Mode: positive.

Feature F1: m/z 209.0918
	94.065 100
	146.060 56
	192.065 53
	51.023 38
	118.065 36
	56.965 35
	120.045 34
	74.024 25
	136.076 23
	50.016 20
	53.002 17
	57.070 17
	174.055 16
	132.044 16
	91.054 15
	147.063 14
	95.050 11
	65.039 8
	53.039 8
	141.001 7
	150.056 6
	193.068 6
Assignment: Losses: H3N (ammonia) to 192.065. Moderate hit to Kynurenine, Nc1ccccc1C(=O)CC(N)C(=O)O; C10H12N2O3 as [M+H]+. The formula is firmer than the structure. Compound class: Organic oxygen compounds / Organooxygen compounds. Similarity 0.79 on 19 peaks. Retention time: 3.1 min.

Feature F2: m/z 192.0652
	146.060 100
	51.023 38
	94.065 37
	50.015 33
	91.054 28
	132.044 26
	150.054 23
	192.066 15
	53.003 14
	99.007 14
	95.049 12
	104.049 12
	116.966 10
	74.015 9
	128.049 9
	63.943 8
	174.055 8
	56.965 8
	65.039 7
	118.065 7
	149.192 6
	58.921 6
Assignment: Fragments: 146.060 C9H8NO+, 51.023 C4H3+. Composition C10H10NO3+; not identified further. (p = 1.00). Retention time: 3.1 min.

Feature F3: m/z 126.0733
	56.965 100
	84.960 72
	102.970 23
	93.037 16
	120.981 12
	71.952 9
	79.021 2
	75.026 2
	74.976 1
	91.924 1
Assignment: Unassigned. Retention time: 3.7 min.

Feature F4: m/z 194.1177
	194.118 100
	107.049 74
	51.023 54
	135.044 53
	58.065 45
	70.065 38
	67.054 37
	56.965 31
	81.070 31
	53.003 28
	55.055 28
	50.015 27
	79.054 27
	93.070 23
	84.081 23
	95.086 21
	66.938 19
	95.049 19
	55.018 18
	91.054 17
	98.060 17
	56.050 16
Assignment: Composition C11H16NO2+; not identified further. (p = 1.00). Retention time: 3.8 min.
Ranked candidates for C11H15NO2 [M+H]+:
- 3,4-Methylenedioxy-N-methylamphetamine (MDMA), CNC(C)Cc1ccc2c(c1)OCO2, p=12%
- something else, p=88%

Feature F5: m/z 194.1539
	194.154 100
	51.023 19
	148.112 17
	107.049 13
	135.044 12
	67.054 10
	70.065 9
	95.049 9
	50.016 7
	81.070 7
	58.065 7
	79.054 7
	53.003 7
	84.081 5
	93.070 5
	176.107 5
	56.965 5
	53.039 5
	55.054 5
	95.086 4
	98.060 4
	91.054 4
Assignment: Ion formula probably C12H20NO+. (p = 0.75). Retention time: 4.0 min.

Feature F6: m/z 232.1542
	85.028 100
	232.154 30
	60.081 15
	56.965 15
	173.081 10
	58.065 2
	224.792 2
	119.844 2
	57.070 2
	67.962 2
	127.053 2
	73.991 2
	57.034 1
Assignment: Assigned ions: 173.081 C8H13O4+, 85.028 C4H5O2+, 60.081 C3H10N+. Lipid: CAR 4:0 (C11H21NO4, [M+H]+). Retention time: 4.0 min.

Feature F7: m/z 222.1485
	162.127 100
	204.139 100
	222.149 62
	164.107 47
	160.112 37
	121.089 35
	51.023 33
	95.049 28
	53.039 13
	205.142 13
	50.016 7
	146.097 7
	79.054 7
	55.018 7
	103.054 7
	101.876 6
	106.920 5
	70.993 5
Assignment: Main product ions: 204.139 C13H18NO+, 162.127 C11H16N+. Composition C13H20NO2+; not identified further. (p = 0.95). Retention time: 4.2 min.

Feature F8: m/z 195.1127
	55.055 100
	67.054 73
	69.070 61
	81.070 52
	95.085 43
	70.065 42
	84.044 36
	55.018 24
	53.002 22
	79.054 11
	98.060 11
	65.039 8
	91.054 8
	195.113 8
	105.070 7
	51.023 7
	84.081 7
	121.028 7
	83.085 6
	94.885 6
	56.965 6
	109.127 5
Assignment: Fragments: 69.070 C5H9+, 67.054 C5H7+, 55.055 C4H7+. Composition C10H15N2O2+; not identified further. (p = 0.99). Retention time: 4.3 min.
Ranked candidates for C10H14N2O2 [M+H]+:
- 1,8-diisocyanatooct-1-ene, O=C=NC=CCCCCCCN=C=O, p=7%
- 1,3-bis(isocyanatomethyl)cyclohexane, O=C=NCC1CCCC(CN=C=O)C1, p=5%
- something else, p=88%

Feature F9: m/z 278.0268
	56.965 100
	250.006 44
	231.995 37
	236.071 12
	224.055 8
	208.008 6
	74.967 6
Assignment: No annotation. Retention time: 4.3 min.

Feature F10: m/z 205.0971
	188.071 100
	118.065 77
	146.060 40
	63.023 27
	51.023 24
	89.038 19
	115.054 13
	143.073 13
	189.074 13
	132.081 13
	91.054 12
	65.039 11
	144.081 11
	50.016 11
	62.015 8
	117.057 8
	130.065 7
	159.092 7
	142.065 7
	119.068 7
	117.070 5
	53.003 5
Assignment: Tentative: Tryptophan (C11H12N2O2, [M+H]+), C(N)(Cc1c[nH]c2ccccc12)C(=O)O, or a close isomer. Class: Organoheterocyclic compounds / Indoles and derivatives. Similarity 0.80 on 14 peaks. Retention time: 4.5 min.

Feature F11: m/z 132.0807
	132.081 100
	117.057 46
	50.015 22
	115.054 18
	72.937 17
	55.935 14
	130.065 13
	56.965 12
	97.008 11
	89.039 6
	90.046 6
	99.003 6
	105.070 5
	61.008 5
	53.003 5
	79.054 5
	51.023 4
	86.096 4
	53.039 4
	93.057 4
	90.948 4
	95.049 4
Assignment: Assigned ions: 115.054 C9H7+, 89.039 C7H5+. Composition C9H10N+; not identified further. (p = 1.00). Retention time: 4.5 min.

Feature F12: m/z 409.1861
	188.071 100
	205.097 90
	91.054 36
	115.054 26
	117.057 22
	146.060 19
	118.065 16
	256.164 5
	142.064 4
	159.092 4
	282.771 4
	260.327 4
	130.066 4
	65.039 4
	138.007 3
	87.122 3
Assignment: Fragment formulas: 205.097 C11H13N2O2+, 188.071 C11H10NO2+, 91.054 C7H7+. Composition C22H25N4O4+; not identified further. Class: Indoles and derivatives. (p = 1.00). Retention time: 4.5 min.

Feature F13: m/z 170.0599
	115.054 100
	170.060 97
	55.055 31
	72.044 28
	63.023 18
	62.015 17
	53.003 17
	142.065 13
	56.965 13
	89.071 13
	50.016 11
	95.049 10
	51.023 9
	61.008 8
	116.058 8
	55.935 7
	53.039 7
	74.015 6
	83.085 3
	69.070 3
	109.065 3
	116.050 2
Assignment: Fragments: 115.054 C9H7+, 63.023 C5H3+, 53.003 C3HO+. Composition C11H8NO+; not identified further. (p = 1.00). Retention time: 4.5 min.

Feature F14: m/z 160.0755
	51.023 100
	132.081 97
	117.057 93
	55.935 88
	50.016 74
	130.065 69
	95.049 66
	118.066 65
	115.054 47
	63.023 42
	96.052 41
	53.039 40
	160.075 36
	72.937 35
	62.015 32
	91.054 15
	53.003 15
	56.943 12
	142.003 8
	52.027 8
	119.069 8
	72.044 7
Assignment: Assigned ions: 132.081 C9H10N+, 130.065 C9H8N+, 118.066 C8H8N+, 115.054 C9H7+, 95.049 C6H7O+, 51.023 C4H3+. Composition C10H10NO+; not identified further. (p = 1.00). Retention time: 4.5 min.

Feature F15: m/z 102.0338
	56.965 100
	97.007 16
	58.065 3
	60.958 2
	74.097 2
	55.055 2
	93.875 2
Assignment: No annotation. Retention time: 4.5 min.

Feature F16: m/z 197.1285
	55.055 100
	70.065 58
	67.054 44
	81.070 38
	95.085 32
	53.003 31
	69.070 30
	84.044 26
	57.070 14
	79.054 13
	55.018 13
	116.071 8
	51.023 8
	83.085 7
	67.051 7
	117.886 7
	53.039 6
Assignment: Main product ions: 95.085 C7H11+, 81.070 C6H9+, 70.065 C4H8N+, 67.054 C5H7+, 55.055 C4H7+, 53.003 C3HO+. Composition C10H17N2O2+; not identified further. (p = 0.93). Retention time: 4.6 min.

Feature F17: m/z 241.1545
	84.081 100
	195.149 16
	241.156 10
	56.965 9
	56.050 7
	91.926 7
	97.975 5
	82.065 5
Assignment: Likely formula C12H20N2O3 ([M+H]+, ion C12H21N2O3+). Class: Carboxylic acids and derivatives. (p = 0.90). Retention time: 4.6 min.
Ranked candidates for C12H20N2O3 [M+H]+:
- O=C(O)C1CCC(NC(=O)C2CCCCN2)C1, p=16%
- O=C(NC1(C(=O)O)CCCC1)C1CCCCN1, p=12%
- 1-(piperidine-2-carbonyl)piperidine-2-carboxylic acid, O=C(O)C1CCCCN1C(=O)C1CCCCN1, p=6%
- something else, p=66%

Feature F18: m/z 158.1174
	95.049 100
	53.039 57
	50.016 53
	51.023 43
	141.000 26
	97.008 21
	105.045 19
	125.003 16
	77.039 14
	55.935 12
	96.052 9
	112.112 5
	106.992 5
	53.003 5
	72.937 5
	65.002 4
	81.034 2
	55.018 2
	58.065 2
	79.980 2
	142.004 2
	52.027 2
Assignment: Fragments: 95.049 C6H7O+, 53.039 C4H5+. Composition C8H16NO2+; not identified further. (p = 0.99). Retention time: 4.7 min.

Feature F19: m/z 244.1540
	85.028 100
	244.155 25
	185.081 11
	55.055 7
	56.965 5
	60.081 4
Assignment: Fragment formulas: 185.081 C9H13O4+, 85.028 C4H5O2+. Fragments are those of a acylcarnitine. Mass fits CAR 5:1, C12H21NO4, as [M+H]+. Retention time: 4.9 min.

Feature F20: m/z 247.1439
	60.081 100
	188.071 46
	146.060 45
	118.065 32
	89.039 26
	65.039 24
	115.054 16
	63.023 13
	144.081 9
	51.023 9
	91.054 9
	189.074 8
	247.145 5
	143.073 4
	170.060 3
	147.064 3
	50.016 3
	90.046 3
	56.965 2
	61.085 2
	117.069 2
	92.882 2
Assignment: Neutral losses: C3H9N (trimethylamine) to 188.071. Diagnostic: 60.081 protonated trimethylamine. Tentative: Hypaphorine (C14H19N2O2, [M]+), C[N+](C)(C)C(Cc1c[nH]c2ccccc12)C(=O)O, or a close isomer. (Organic acids and derivatives / Carboxylic acids and derivatives). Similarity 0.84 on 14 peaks. Retention time: 4.9 min.

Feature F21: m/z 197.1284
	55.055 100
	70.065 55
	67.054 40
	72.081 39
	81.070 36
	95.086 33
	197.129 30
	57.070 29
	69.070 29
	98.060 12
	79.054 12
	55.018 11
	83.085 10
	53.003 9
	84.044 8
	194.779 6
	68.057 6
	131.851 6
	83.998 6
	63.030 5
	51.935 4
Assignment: Peaks explained: 95.086 C7H11+, 81.070 C6H9+, 72.081 C4H10N+, 70.065 C4H8N+, 67.054 C5H7+, 55.055 C4H7+. Composition C10H17N2O2+; not identified further. (p = 0.93). Retention time: 5.0 min.

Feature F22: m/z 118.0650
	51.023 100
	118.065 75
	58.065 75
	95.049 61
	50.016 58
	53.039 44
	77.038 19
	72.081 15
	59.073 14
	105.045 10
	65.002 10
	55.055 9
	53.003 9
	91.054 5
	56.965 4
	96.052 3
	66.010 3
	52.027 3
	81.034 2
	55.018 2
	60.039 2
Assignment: Main product ions: 91.054 C7H7+, 77.038 C6H5+, 53.039 C4H5+, 51.023 C4H3+. Composition C8H8N+; not identified further. (p = 0.99). Retention time: 5.0 min.

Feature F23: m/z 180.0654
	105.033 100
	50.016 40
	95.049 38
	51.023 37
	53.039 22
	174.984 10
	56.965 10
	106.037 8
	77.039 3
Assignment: Fragment formulas: 105.033 C7H5O+, 95.049 C6H7O+, 53.039 C4H5+, 51.023 C4H3+. Composition C9H10NO3+; not identified further. Class: Benzene and substituted derivatives. (p = 1.00). Retention time: 5.1 min.

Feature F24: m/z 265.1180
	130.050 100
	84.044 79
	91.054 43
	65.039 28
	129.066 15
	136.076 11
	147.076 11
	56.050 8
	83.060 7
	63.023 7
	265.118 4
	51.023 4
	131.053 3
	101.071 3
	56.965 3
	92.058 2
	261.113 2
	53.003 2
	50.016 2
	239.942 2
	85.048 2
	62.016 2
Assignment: Peaks explained: 130.050 C5H8NO3+, 84.044 C4H6NO+. [M+H]+, C13H16N2O4, O=C(Cc1ccccc1)NC(CCC(N)=O)C(=O)O, Phenylacetylglutamine [level 2]. Class: Carboxylic acids and derivatives. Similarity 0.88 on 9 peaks. Retention time: 5.2 min.

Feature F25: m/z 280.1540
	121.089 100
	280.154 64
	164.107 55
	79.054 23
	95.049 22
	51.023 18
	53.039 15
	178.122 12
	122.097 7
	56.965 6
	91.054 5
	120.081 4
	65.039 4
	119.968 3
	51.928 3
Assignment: Fragments: 178.122 C11H16NO+, 164.107 C10H14NO+, 95.049 C6H7O+, 79.054 C6H7+, 53.039 C4H5+, 51.023 C4H3+. Composition C15H22NO4+; not identified further. (p = 1.00). Retention time: 5.2 min.

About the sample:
Source: Homo sapiens
MS platform: Q Exactive
This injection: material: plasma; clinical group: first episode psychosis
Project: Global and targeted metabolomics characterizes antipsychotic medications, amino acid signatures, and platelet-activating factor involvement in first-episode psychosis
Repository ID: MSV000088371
